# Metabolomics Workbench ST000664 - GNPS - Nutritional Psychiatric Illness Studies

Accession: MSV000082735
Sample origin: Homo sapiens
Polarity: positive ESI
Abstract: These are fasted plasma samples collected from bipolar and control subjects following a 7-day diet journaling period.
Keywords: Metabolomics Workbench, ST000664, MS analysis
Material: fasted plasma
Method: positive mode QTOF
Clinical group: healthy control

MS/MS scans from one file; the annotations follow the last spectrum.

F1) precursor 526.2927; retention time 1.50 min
m=59.0639 h=2.2, m=89.0611 h=4.1, m=119.0890 h=1.6, m=133.0852 h=5.2, m=177.1070 h=4.5, m=195.0348 h=1.3, m=283.1782 h=3.2 <C15H25NO4+•>, m=327.1990 h=25.4, m=343.2698 h=0.9, m=385.2595 h=3.6, m=385.2774 h=17.0 <C25H37O3+>, m=425.1392 h=3.9, m=467.2633 h=1.0, m=467.2777 h=4.7 <C25H42NO5P+•>, m=467.2872 h=5.2, m=473.3398 h=2.1, m=508.2773 h=10.8, m=508.3166 h=2.2, m=509.3982 h=1.6, m=509.4107 h=5.9, m=526.2934 h=100.0 <precursor>
F2) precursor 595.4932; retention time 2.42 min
m=185.1155 h=5.1, m=265.2254 h=3.5, m=277.2180 h=3.7, m=279.2354 h=11.6, m=293.2485 h=3.6, m=375.3619 h=5.5 <C26H47O+>, m=391.3554 h=19.0 <C26H47O2+>, m=401.1930 h=26.8, m=405.3720 h=18.2 <C27H49O2+>, m=417.3270 h=3.3, m=421.3681 h=3.5, m=435.3466 h=25.3 <C27H47O4+>, m=449.3752 h=3.6, m=481.3808 h=3.3, m=489.3871 h=3.2, m=523.4524 h=5.5 <C36H59O2+ loss of H8O4>, m=535.1774 h=4.0, m=535.1943 h=6.4, m=541.4730 h=4.1, m=542.4624 h=9.2, m=559.4756 h=64.2 <C36H63O4+ loss of 2 H2O>, m=560.4772 h=32.1, m=577.4821 h=100.0 <C36H65O5+ loss of H2O>, m=578.4839 h=10.3, m=595.4935 h=68.8 <precursor>
F3) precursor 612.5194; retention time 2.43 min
m=185.1183 h=3.8, m=279.2322 h=12.5 <C18H31O2+>, m=297.2419 h=3.9, m=315.2514 h=3.5, m=375.3615 h=4.4 <C26H47O+>, m=391.3558 h=14.5 <C26H47O2+>, m=403.3557 h=3.0, m=405.3712 h=12.1 <C27H49O2+>, m=421.3684 h=3.7, m=435.3465 h=19.8, m=541.4606 h=6.0 <C36H61O3+ loss of H9NO3>, m=559.4714 h=52.3 <C36H63O4+ loss of 2 H2O + NH3>, m=577.4805 h=100.0 <C36H65O5+ loss of H2O + NH3>, m=595.4921 h=60.0 <C36H67O6+ loss of NH3>, m=612.5156 h=15.7 <precursor>
F4) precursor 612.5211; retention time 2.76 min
m=95.0858 h=3.7, m=171.1029 h=3.6, m=209.1528 h=3.4, m=245.2277 h=3.4, m=261.2238 h=6.0 <C18H29O+>, m=263.2341 h=5.0, m=279.2325 h=100.0 <C18H31O2+>, m=281.2482 h=9.6 <C18H33O2+>, m=297.2413 h=20.4 <C18H33O3+>, m=299.2627 h=3.7, m=315.2534 h=20.6 <C18H35O4+>, m=317.2679 h=10.9 <C18H37O4+>, m=357.3522 h=3.2, m=375.3612 h=5.0 <C26H47O+>, m=391.3609 h=10.8 <C26H47O2+>, m=405.3730 h=18.0 <C27H49O2+>, m=419.3560 h=3.2, m=435.3450 h=13.0, m=463.3800 h=3.6, m=487.0488 h=3.0, m=523.4493 h=3.1, m=541.4631 h=7.5 <C36H61O3+ loss of H9NO3>, m=559.4725 h=39.2 <C36H63O4+ loss of 2 H2O + NH3>, m=577.4845 h=93.3 <C36H65O5+ loss of H2O + NH3>, m=595.4930 h=61.4 <C36H67O6+ loss of NH3>, m=612.5134 h=30.2
F5) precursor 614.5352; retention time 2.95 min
m=165.1277 h=3.5, m=245.2278 h=15.8 <C18H29+>, m=263.2361 h=30.8 <C18H31O+>, m=281.2480 h=100.0 <C18H33O2+>, m=299.2592 h=38.6 <C18H35O3+>, m=317.2694 h=77.0 <C18H37O4+>, m=561.4865 h=8.6 <C36H65O4+ loss of 2 H2O + NH3>, m=579.4980 h=25.8 <C36H67O5+ loss of H2O + NH3>, m=597.5127 h=21.9 <C36H69O6+ loss of NH3>, m=614.5316 h=19.3 <precursor>
F6) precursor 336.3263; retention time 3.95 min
m=55.0590 h=2.3, m=67.0559 h=2.7, m=69.0721 h=3.5, m=81.0709 h=3.3 <C6H9+>, m=83.0873 h=2.6, m=95.0862 h=4.9 <C7H11+>, m=97.1010 h=2.8 <C7H13+>, m=109.1024 h=2.9 <C8H13+>, m=119.0861 h=2.5 <C9H11+>, m=121.1025 h=2.4 <C9H13+>, m=123.1170 h=2.8 <C9H15+>, m=135.1175 h=3.8 <C10H15+>, m=142.1205 h=1.8, m=147.1183 h=2.6 <C11H15+>, m=149.1346 h=2.5, m=151.1117 h=1.7, m=151.1472 h=1.7, m=175.1448 h=2.2, m=184.1707 h=3.0 <C11H22NO+>, m=205.1948 h=1.8, m=207.1721 h=2.1, m=226.2158 h=3.2 <C14H28NO+>, m=240.2317 h=2.2, m=249.2231 h=2.5 <C17H29O+ loss of C5H13N>, m=254.2477 h=1.9, m=280.2622 h=1.7, m=301.2886 h=13.2 <C22H37+ loss of H2O + NH3>, m=319.3002 h=56.7 <C22H39O+ loss of NH3>, m=336.3272 h=100.0 <precursor>
F7) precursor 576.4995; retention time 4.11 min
m=279.2325 h=63.0 <C18H31O2+>, m=447.3476 h=4.2 <C28H47O4+>, m=523.4591 h=5.2, m=541.4601 h=13.4 <C36H61O3+ loss of H2O + NH3>, m=559.4713 h=100.0 <C36H63O4+ loss of NH3>, m=576.4976 h=66.0 <precursor>
F8) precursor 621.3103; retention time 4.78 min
m=215.1430 h=4.5 <C15H19O+>, m=223.0523 h=13.7 <C11H12O3P+>, m=241.0627 h=2.1, m=243.1744 h=2.0, m=271.2061 h=10.5 <C19H27O+>, m=279.1147 h=14.5, m=297.1252 h=2.3, m=335.1777 h=15.0, m=397.0603 h=5.0 <C17H19O7P2+>, m=433.1543 h=5.4 <C19H31O7P2+>, m=453.1226 h=22.8 <C21H27O7P2+>, m=509.1845 h=61.3 <C25H35O7P2+>, m=565.2475 h=41.6 <C29H43O7P2+ loss of C4H8>, m=621.3088 h=100.0 <precursor>
F9) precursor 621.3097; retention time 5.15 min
m=213.1608 h=1.3, m=215.1426 h=2.4 <C15H19O+>, m=223.0527 h=6.7 <C11H12O3P+>, m=241.1976 h=1.2, m=243.1754 h=1.3, m=271.2034 h=5.9, m=279.1140 h=5.6, m=297.1233 h=1.2, m=335.1756 h=6.1, m=397.0609 h=3.4 <C17H19O7P2+>, m=433.1465 h=2.0, m=453.1209 h=8.4 <C21H27O7P2+>, m=509.1850 h=31.8 <C25H35O7P2+>, m=526.2086 h=1.0, m=526.2213 h=1.0, m=561.3414 h=5.1, m=565.2443 h=18.7, m=621.3090 h=100.0 <precursor>
F10) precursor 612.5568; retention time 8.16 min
m=313.2744 h=48.5 <C19H37O3+>, m=339.2903 h=51.2 <C21H39O3+>, m=577.5189 h=100.0 <C37H69O4+ loss of H2O + NH3>, m=595.5299 h=7.7 <C37H71O5+ loss of NH3>, m=612.5556 h=27.7 <precursor>
F11) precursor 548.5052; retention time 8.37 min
m=107.0498 h=18.0 <C7H7O+>, m=149.0600 h=45.6 <C9H9O2+>, m=163.1116 h=6.2 <C11H15O+>, m=167.0704 h=24.6 <C9H11O3+>, m=205.1229 h=3.7, m=219.1740 h=3.5, m=419.3524 h=89.5 <C27H47O3+>, m=475.4153 h=100.0 <C31H55O3+ loss of C4H11N>, m=531.4780 h=14.3 <C35H63O3+ loss of NH3>, m=548.5040 h=64.8 <precursor>
F12) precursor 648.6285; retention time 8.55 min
m=252.2681 h=3.8, m=264.2688 h=43.4 <C18H34N+>, m=282.2788 h=7.0 <C18H36NO+>, m=612.6055 h=11.5 <C42H78NO+ loss of 2 H2O>, m=630.6163 h=100.0 <C42H80NO2+ loss of H2O>, m=648.6255 h=23.7 <precursor>

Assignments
F1 (526.2927): Fragments are those of a lysophosphatidylethanolamine. Mass fits LPE 22:6, C27H44NO7P, as [M+H]+.
F2 (595.4932): The ion is C36H67O6+.
F3 (612.5194): C36H70NO6+; most likely C36H66O6 as [M+NH4]+. No structure assigned.
F4 (612.5211): C36H70NO6+; most likely C36H66O6 as [M+NH4]+. No structure assigned. Confidence 0.84.
F5 (614.5352): C36H72NO6+; most likely C36H68O6 as [M+NH4]+. No structure assigned.
F6 (336.3263): The ion is C22H42NO+.
F7 (576.4995): C36H66NO4+; most likely C36H62O4 as [M+NH4]+. No structure assigned. Likely class: Fatty Acyls. Confidence 0.98.
F8 (621.3103): C33H51O7P2+; most likely C33H50O7P2 as [M+H]+. No structure assigned. Likely class: Benzene and substituted derivatives. Confidence 0.95.
Structure candidates for C33H50O7P2 [M+H]+, most likely first: CC(C)(C)c1ccc(OP2OCC3(CO2)COP(=O)(Oc2ccc(C(C)(C)C)cc2C(C)(C)C)OC3)c(C(C)(C)C)c1, p=0.30; CC(C)(C)c1ccc(OP2(=O)OCC3(CO2)COP(=O)(c2ccc(C(C)(C)C)cc2C(C)(C)C)OC3)c(C(C)(C)C)c1 (in silico), p=0.04; something else, p=0.66
F9 (621.3097): C33H51O7P2+; most likely C33H50O7P2 as [M+H]+. No structure assigned. Likely class: Benzene and substituted derivatives.
Structure candidates for C33H50O7P2 [M+H]+, most likely first: CC(C)(C)c1ccc(OP2OCC3(CO2)COP(=O)(Oc2ccc(C(C)(C)C)cc2C(C)(C)C)OC3)c(C(C)(C)C)c1, p=0.30; CC(C)(C)c1ccc(OP2(=O)OCC3(CO2)COP(=O)(c2ccc(C(C)(C)C)cc2C(C)(C)C)OC3)c(C(C)(C)C)c1 (in silico), p=0.04; something else, p=0.66
F10 (612.5568): Head-group and chain ions give diacylglycerol: DG 16:0_18:1, C37H70O5, [M+NH4]+.
F11 (548.5052): The ion is C35H66NO3+. Likely class: Fatty Acyls. Confidence 1.00.
F12 (648.6285): [M+H]+ of Cer 18:1;O2/24:1, C42H81NO3 (rule-based lipid annotation).
